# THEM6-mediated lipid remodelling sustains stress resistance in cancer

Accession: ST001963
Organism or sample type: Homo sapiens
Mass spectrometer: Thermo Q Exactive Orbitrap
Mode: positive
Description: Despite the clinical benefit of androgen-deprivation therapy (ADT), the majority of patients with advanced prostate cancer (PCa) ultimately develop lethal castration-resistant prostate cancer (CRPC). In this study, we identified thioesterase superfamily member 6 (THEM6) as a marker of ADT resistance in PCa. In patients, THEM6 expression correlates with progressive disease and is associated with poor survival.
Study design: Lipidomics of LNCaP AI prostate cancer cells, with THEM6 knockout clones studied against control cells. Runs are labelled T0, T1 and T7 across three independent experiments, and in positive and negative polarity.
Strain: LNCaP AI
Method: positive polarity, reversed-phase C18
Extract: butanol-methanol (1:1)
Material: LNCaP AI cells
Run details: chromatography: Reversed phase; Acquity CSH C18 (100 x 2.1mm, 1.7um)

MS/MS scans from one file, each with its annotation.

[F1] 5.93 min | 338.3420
57.0702: 11 [C4H9+], 69.0701: 13 [C5H9+], 71.0858: 11 [C5H11+], 81.0700: 13 [C6H9+], 83.0856: 22 [C6H11+], 95.0856: 15 [C7H11+], 97.1013: 27 [C7H13+], 109.1013: 12 [C8H13+], 111.1170: 16 [C8H15+], 135.1169: 12 [C10H15+], 149.1326: 11 [C11H17+], 303.3046: 29 [C22H39+], 321.3152: 36 [C22H41O+], 338.3418: 100 [C22H44NO+ (precursor)]
What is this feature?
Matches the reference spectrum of FA 22:1 amide: C22H43NO, ion [M+H]+. The chain is known only by its carbons and double bonds.

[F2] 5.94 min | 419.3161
57.0703: 35 [C4H9+], 71.0858: 84 [C5H11+], 85.1013: 53 [C6H13+], 127.1485: 8 [C9H19+], 149.0235: 100 [C8H5O3+], 167.0346: 4 [C8H7O4+]
Best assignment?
Ion C26H43O4+; neutral C26H42O4, RDBE 6; structure open.

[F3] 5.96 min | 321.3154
69.0703: 12 [C5H9+], 81.0702: 8 [C6H9+], 83.0856: 17 [C6H11+], 97.1010: 16 [C7H13+], 109.1011: 10 [C8H13+], 116.8615: 8, 303.3048: 15 [C22H39+], 321.3156: 100 [C22H41O+ (precursor)]
What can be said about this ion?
The ion is C22H41O+. Confidence 0.99.

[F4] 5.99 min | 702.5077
59.0494: 6 [C3H7O+], 71.8853: 3, 91.9158: 2, 184.0735: 100 [C5H15NO4P+], 298.9048: 3, 468.1866: 3
Identity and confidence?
[M+H]+ of PC 30:2, C38H72NO8P (rule-based lipid annotation).

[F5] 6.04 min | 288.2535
70.0653: 2 [C4H8N+], 88.0758: 53 [C4H10NO+], 106.0864: 100 [C4H12NO2+], 227.2009: 23 [C14H27O2+], 270.2440: 2 [C16H32NO2+], 288.2536: 32 [C16H34NO3+ (precursor)]
Best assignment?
Level 2: Lauryl diethanolamide | C16H33NO3 | [M+H]+ | CCCCCCCCCCCC(=O)N(CCO)CCO Chain isomers are possible.

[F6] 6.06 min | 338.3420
57.0702: 11 [C4H9+], 69.0700: 12 [C5H9+], 71.0857: 10 [C5H11+], 81.0700: 12 [C6H9+], 83.0856: 21 [C6H11+], 95.0856: 16 [C7H11+], 97.1013: 25 [C7H13+], 109.1013: 12 [C8H13+], 111.1169: 18 [C8H15+], 135.1168: 14 [C10H15+], 149.1326: 11 [C11H17+], 303.3046: 29 [C22H39+], 321.3152: 37 [C22H41O+], 338.3417: 100 [C22H44NO+ (precursor)]
Which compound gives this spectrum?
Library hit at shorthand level: FA 22:1 amide | C22H43NO | [M+H]+.

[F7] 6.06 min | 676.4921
128.9472: 2, 184.0735: 100 [C5H15NO4P+], 279.7497: 2, 338.3417: 14 [C22H44NO+], 556.9342: 3, 605.2648: 3, 660.2563: 2
Identity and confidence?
[M+H]+ of PC 28:1, C36H70NO8P (rule-based lipid annotation). Only the total of carbons and double bonds is known.

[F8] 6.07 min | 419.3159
57.0703: 33 [C4H9+], 71.0857: 81 [C5H11+], 85.1012: 52 [C6H13+], 127.1482: 6 [C9H19+], 149.0234: 100 [C8H5O3+], 167.0341: 3
Annotation?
Formula only (level 4): ion C26H43O4+; adduct uncertain.

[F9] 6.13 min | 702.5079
59.0495: 3, 184.0734: 100 [C5H15NO4P+]
Which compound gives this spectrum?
Lipid: PC 30:2 (C38H72NO8P, [M+H]+).

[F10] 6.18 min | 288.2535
70.0654: 5 [C4H8N+], 88.0758: 53 [C4H10NO+], 106.0864: 100 [C4H12NO2+], 227.2005: 24 [C14H27O2+], 270.2425: 3 [C16H32NO2+], 288.2533: 32 [C16H34NO3+ (precursor)]
Best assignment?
Neutral formula C16H33NO3 ([M+H]+); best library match Lauryl diethanolamide, SMILES CCCCCCCCCCCC(=O)N(CCO)CCO. Chain isomers are possible.

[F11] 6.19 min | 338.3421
57.0703: 11 [C4H9+], 69.0701: 15 [C5H9+], 71.0857: 11 [C5H11+], 81.0700: 13 [C6H9+], 83.0856: 24 [C6H11+], 95.0856: 16 [C7H11+], 97.1013: 24 [C7H13+], 109.1013: 13 [C8H13+], 111.1169: 17 [C8H15+], 135.1168: 15 [C10H15+], 149.1325: 12 [C11H17+], 303.3048: 29 [C22H39+], 321.3153: 36 [C22H41O+], 338.3417: 100 [C22H44NO+ (precursor)]
Which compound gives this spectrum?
[M+H]+ of FA 22:1 amide, C22H43NO; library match, given at the level the spectrum supports.

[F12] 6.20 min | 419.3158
57.0703: 32 [C4H9+], 71.0858: 75 [C5H11+], 85.1013: 51 [C6H13+], 127.1483: 5 [C9H19+], 149.0235: 100 [C8H5O3+], 167.0340: 5 [C8H7O4+]
Which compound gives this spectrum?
C26H43O4+ fits the precursor and fragments; [M+H]+ of C26H42O4. Structure not assigned.

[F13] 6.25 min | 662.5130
184.0733: 100 [C5H15NO4P+]
Best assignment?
ether phosphatidylcholine; PC O-28:1; C36H72NO7P; [M+H]+.

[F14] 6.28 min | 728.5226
59.0494: 12 [C3H7O+], 117.0921: 2, 125.0004: 2, 184.0734: 100 [C5H15NO4P+], 445.3831: 2, 600.9028: 2
Annotation?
PC 32:3, C40H74NO8P, [M+H]+; phosphatidylcholine by its class-specific fragments.

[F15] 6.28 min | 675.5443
86.0963: 2, 184.0734: 100 [C5H15NO4P+], 338.3420: 14 [C22H44NO+]
Best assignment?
[M+H]+ of SM 32:1;O2, C37H75N2O6P (rule-based lipid annotation).

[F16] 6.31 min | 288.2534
70.0655: 3 [C4H8N+], 80.9006: 2, 88.0758: 50 [C4H10NO+], 106.0864: 100 [C4H12NO2+], 227.2003: 25 [C14H27O2+], 270.2430: 3 [C16H32NO2+], 288.2536: 35 [C16H34NO3+ (precursor)]
What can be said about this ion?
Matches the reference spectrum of Lauryl diethanolamide. Formula C16H33NO3, ion [M+H]+, structure CCCCCCCCCCCC(=O)N(CCO)CCO. Branching and double-bond position are not determined by this spectrum.

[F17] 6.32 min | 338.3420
57.0703: 14 [C4H9+], 69.0701: 13 [C5H9+], 81.0700: 12 [C6H9+], 83.0856: 24 [C6H11+], 95.0857: 15 [C7H11+], 97.1013: 25 [C7H13+], 109.1013: 12 [C8H13+], 111.1170: 15 [C8H15+], 114.0915: 12 [C6H12NO+], 135.1168: 14 [C10H15+], 149.1327: 12 [C11H17+], 303.3047: 30 [C22H39+], 321.3151: 37 [C22H41O+], 338.3418: 100 [C22H44NO+ (precursor)]
Best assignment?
C22H43NO, seen as [M+H]+: FA 22:1 amide.

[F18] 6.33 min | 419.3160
57.0703: 33 [C4H9+], 71.0858: 81 [C5H11+], 85.1013: 50 [C6H13+], 127.1483: 5 [C9H19+], 149.0236: 100 [C8H5O3+], 167.0337: 4
Best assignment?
Precursor ion composition C26H43O4+; no structure assigned.

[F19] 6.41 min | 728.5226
59.0496: 2, 184.0734: 100 [C5H15NO4P+]
What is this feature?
[M+H]+ of PC 32:3, C40H74NO8P (rule-based lipid annotation). Sum composition; the individual chains are not resolved.

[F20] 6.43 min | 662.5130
63.0636: 3, 77.9225: 3, 97.1241: 3, 184.0735: 100 [C5H15NO4P+], 185.0775: 29, 186.0779: 14, 197.8190: 3, 310.3527: 4
Which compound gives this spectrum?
[M+H]+ of PC O-28:1, C36H72NO7P (rule-based lipid annotation).

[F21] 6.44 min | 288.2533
70.0654: 3, 88.0758: 51 [C4H10NO+], 106.0864: 100 [C4H12NO2+], 227.2006: 22 [C14H27O2+], 288.2527: 20 [C16H34NO3+ (precursor)]
Identity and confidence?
[M+H]+ of C16H33NO3: Lauryl diethanolamide, CCCCCCCCCCCC(=O)N(CCO)CCO, or an isomer much like it. Class: Fatty Acyls. Confidence 0.99.
Ranked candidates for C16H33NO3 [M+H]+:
- Lauryl diethanolamide, CCCCCCCCCCCC(=O)N(CCO)CCO (16%)
- other (84%)

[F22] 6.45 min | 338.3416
57.0702: 12 [C4H9+], 69.0701: 14 [C5H9+], 81.0700: 12 [C6H9+], 83.0856: 25 [C6H11+], 95.0855: 14 [C7H11+], 97.1013: 26 [C7H13+], 109.1013: 14 [C8H13+], 111.1169: 17 [C8H15+], 114.0913: 13 [C6H12NO+], 135.1168: 15 [C10H15+], 149.1327: 11 [C11H17+], 303.3046: 31 [C22H39+], 321.3151: 39 [C22H41O+], 338.3416: 100 [C22H44NO+ (precursor)]
What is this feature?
[M+H]+ of FA 22:1 amide, C22H43NO; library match, given at the level the spectrum supports.

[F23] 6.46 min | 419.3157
57.0703: 35 [C4H9+], 71.0858: 86 [C5H11+], 85.1013: 52 [C6H13+], 127.1485: 5 [C9H19+], 149.0236: 100 [C8H5O3+], 167.0338: 3
Best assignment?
Level 4: C26H43O4+.

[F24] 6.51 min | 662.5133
184.0734: 100 [C5H15NO4P+], 662.5082: 2 [C36H73NO7P+ (precursor)]
What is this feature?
Level 3: PC O-28:1 | C36H72NO7P | [M+H]+. Sum composition; the individual chains are not resolved.

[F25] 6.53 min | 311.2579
57.0702: 9 [C4H9+], 69.0703: 13 [C5H9+], 81.0701: 17 [C6H9+], 83.0856: 20 [C6H11+], 93.0702: 6 [C7H9+], 95.0856: 7 [C7H11+], 97.1013: 15 [C7H13+], 111.0808: 7 [C7H11O+], 121.1015: 16 [C9H13+], 123.1168: 6 [C9H15+], 135.1168: 7 [C10H15+], 219.2102: 6 [C16H27+], 237.2207: 7 [C16H29O+], 311.2581: 100 [C19H35O3+ (precursor)]
Identity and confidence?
The ion is C19H35O3+. Confidence 1.00.

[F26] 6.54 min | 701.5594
59.0495: 2, 184.0736: 100 [C5H15NO4P+]
Best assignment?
SM 34:2;O2, C39H77N2O6P, [M+H]+; sphingomyelin by its class-specific fragments.

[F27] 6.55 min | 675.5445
184.0735: 100 [C5H15NO4P+]
Identity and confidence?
Ion C37H76N2O6P+, likely [M+H]+ of C37H75N2O6P; structure open. Confidence 0.95.

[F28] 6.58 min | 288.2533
70.0654: 3, 88.0758: 44 [C4H10NO+], 106.0864: 100 [C4H12NO2+], 227.2007: 19 [C14H27O2+], 288.2534: 28 [C16H34NO3+ (precursor)]
What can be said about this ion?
[M+H]+ of C16H33NO3: Lauryl diethanolamide, CCCCCCCCCCCC(=O)N(CCO)CCO, or an isomer much like it. Confidence 0.99.
Ranked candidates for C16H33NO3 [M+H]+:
- Lauryl diethanolamide, CCCCCCCCCCCC(=O)N(CCO)CCO (16%)
- other (84%)

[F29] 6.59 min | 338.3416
57.0702: 12 [C4H9+], 69.0701: 16 [C5H9+], 71.0858: 11 [C5H11+], 83.0856: 24 [C6H11+], 95.0856: 17 [C7H11+], 97.1013: 23 [C7H13+], 109.1014: 12 [C8H13+], 111.1170: 17 [C8H15+], 114.0915: 12 [C6H12NO+], 135.1169: 13 [C10H15+], 149.1328: 11 [C11H17+], 303.3047: 30 [C22H39+], 321.3154: 40 [C22H41O+], 338.3419: 100 [C22H44NO+ (precursor)]
Annotation?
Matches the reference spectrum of FA 22:1 amide: C22H43NO, ion [M+H]+.

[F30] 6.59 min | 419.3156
57.0703: 32 [C4H9+], 71.0858: 78 [C5H11+], 85.1013: 55 [C6H13+], 127.1483: 7 [C9H19+], 149.0236: 100 [C8H5O3+], 167.0334: 3, 207.0999: 3
Which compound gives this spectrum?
Formula only (level 4): C26H42O4, [M+H]+.
